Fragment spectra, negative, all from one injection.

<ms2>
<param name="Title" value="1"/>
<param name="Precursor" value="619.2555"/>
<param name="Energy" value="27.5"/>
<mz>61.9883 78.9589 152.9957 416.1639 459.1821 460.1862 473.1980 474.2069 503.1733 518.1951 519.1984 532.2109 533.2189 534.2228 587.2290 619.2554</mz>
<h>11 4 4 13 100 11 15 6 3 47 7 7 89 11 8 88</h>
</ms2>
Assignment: No annotation.

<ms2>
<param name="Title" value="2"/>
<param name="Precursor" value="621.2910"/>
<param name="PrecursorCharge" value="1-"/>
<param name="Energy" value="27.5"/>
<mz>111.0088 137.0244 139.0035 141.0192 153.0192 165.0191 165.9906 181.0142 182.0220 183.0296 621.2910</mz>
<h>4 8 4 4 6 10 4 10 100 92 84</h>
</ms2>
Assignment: Ion C32H45O12-, likely [M-H]- of C32H46O12; structure open.
Fragment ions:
621.2910 precursor
183.0296 C8H7O5-
182.0220 C8H6O5-•
181.0142 C8H5O5-
165.0191 C8H5O4-
153.0192 C7H5O4-
141.0192 C6H5O4-
137.0244 C7H5O3-
111.0088 C5H3O3-

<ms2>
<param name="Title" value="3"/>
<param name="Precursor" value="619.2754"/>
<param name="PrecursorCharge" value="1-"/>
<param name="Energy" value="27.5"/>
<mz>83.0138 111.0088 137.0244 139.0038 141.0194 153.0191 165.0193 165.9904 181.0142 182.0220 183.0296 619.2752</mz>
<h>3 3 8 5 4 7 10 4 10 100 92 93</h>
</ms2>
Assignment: Ion C32H43O12-, likely [M-H]- of C32H44O12; structure open.
Fragment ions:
619.2752 precursor
183.0296 C8H7O5-
182.0220 C8H6O5-•
181.0142 C8H5O5-
165.0193 C8H5O4-
153.0191 C7H5O4-
141.0194 C6H5O4-
137.0244 C7H5O3-

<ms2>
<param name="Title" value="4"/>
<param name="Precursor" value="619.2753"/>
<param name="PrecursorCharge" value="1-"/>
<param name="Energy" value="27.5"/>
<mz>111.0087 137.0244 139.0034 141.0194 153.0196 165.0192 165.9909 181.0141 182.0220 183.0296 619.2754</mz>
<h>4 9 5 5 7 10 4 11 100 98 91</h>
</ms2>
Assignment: Ion C32H43O12-, likely [M-H]- of C32H44O12; structure open.
Fragment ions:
619.2754 precursor
183.0296 C8H7O5-
182.0220 C8H6O5-•
181.0141 C8H5O5-
165.0192 C8H5O4-
153.0196 C7H5O4-
141.0194 C6H5O4-
137.0244 C7H5O3-

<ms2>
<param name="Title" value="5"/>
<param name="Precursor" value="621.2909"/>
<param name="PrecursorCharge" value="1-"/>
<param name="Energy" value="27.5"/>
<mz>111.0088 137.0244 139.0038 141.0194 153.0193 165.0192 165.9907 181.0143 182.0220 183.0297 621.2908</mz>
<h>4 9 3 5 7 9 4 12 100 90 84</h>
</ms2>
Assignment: Ion C32H45O12-, likely [M-H]- of C32H46O12; structure open.
Fragment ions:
621.2908 precursor
183.0297 C8H7O5-
182.0220 C8H6O5-•
181.0143 C8H5O5-
165.0192 C8H5O4-
153.0193 C7H5O4-
141.0194 C6H5O4-
137.0244 C7H5O3-
111.0088 C5H3O3-

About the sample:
Species named by the depositors: Pleuropterus multiflorus
Instrument: Q Exactive
Data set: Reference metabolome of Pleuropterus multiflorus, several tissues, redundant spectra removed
